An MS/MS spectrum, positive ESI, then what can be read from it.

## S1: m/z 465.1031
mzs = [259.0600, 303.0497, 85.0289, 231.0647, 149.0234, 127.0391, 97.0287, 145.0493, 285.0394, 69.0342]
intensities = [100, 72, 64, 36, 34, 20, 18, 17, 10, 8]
label = ["C14H11O5+", "C15H11O7+ (loss of C6H10O5)", "C4H5O2+", "C13H11O4+", "C8H5O3+", "C6H7O3+", "C5H5O2+", "C6H9O4+", "C15H9O6+ (loss of C6H12O6)", "C4H5O+"]
Identity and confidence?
Composition C21H21O12+; not identified further. RT = 242 s

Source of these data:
Sample origin: Morella pensylvanica
Instrument: Orbitrap Fusion
Run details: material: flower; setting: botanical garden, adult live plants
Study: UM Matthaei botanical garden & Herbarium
Tags: Plant peptides
